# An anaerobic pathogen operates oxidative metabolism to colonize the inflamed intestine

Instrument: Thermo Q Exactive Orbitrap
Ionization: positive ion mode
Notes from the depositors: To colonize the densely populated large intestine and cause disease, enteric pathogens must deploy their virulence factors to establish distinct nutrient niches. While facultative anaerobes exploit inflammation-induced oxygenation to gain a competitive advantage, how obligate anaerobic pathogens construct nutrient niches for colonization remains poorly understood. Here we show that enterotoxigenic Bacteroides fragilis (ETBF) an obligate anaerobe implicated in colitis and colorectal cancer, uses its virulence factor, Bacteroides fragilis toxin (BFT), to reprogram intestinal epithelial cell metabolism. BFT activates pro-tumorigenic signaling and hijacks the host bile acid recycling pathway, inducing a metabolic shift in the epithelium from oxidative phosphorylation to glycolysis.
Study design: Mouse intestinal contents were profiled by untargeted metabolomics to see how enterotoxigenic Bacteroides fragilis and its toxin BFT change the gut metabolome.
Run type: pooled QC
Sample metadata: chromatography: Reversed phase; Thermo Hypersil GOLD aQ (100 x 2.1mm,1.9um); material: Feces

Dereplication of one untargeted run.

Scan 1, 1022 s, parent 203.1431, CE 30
large [20-100%]	203.1431 [C14H19O+ precursor],159.1168 [C12H15+ (loss of C2H4O)],157.1015 [C12H13+ (loss of C2H6O)]
small [0-20%]	185.1318 [C14H17+ (loss of H2O)],115.9539,69.0700 [C5H9+],145.1003 [C11H13+ (loss of C3H6O)],95.0492 [C6H7O+],143.0857 [C11H11+ (loss of C3H8O)],119.0855 [C9H11+ (loss of C5H8O)],81.0701 [C6H9+]
Call: The ion is C14H19O+.

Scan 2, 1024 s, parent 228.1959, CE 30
large [20-100%]	95.0858 [C7H11+],175.1484 [C13H19+ (loss of 2 H2O + NH3)],193.1592 [C13H21O+ (loss of H2O + NH3)],109.1013 [C8H13+],83.0860 [C6H11+],81.0704 [C6H9+],211.1699 [C13H23O2+ (loss of NH3)],228.1966 [C13H26NO2+ precursor],97.1015 [C7H13+],55.0547 [C4H7+],67.0545 [C5H7+],133.1013 [C10H13+ (loss of C3H13NO2)]
small [0-20%]	69.0700 [C5H9+],119.0857 [C9H11+],151.1488 [C11H19+ (loss of C2H7NO2)],137.0971,60.0446 [C2H6NO+],93.0708 [C7H9+],111.0804 [C7H11O+],64.0160
Call: The ion is C13H26NO2+.

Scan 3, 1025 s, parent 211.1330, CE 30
large [20-100%]	211.1329 [C12H19O3+ precursor],123.0805 [C8H11O+ (loss of C4H8O2)],153.0913 [C9H13O2+ (loss of C3H6O)]
small [0-20%]	95.0859 [C7H11+],109.1014 [C8H13+],69.0700 [C5H9+],125.0961 [C8H13O+ (loss of C4H6O2)],111.0442 [C6H7O2+],208.8106,141.0912 [C8H13O2+ (loss of C4H6O)],151.1121 [C10H15O+ (loss of C2H4O2)],193.1217 [C12H17O2+ (loss of H2O)],67.0545 [C5H7+],81.0706 [C6H9+],57.0703 [C4H9+],165.1271 [C11H17O+ (loss of CH2O2)],71.0492 [C4H7O+],71.0855 [C5H11+],62.8979,83.0862 [C6H11+],55.0544 [C4H7+],57.0146
Call: The ion is C12H19O3+.

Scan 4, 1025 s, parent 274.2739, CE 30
large [20-100%]	274.2742 [C16H36NO2+ precursor]
small [0-20%]	256.2631 [C16H34NO+ (loss of H2O)],88.0759 [C4H10NO+],106.0857 [C4H12NO2+],256.2154,216.1823,102.0909 [C5H12NO+],105.0693,90.9772,100.8561,190.9018,100.8633,88.0824,80.9278
Call: The ion is C16H36NO2+.
Possible structures (probability): Lauryldiethanolamine, CCCCCCCCCCCCN(CCO)CCO as [M+H]+ (39%) | Palmitic acid, CCCCCCCCCCCCCCCC(=O)O as [M+NH4]+ (18%) | other (43%)

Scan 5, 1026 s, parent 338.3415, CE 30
large [20-100%]	338.3418 [C22H44NO+ precursor],321.3145 [C22H41O+ (loss of NH3)],97.1012 [C7H13+]
small [0-20%]	69.0699 [C5H9+],107.9669,71.0856 [C5H11+],83.0862 [C6H11+],321.2665,57.0703 [C4H9+],85.1016 [C6H13+],135.1167 [C10H15+],111.1168 [C8H15+],95.0855 [C7H11+],81.0703 [C6H9+],97.0648 [C6H9O+],303.3039 [C22H39+ (loss of H2O + NH3)],64.0300 [C5H4+•],89.0596,149.1321 [C11H17+]
Call: The ion is C22H44NO+.
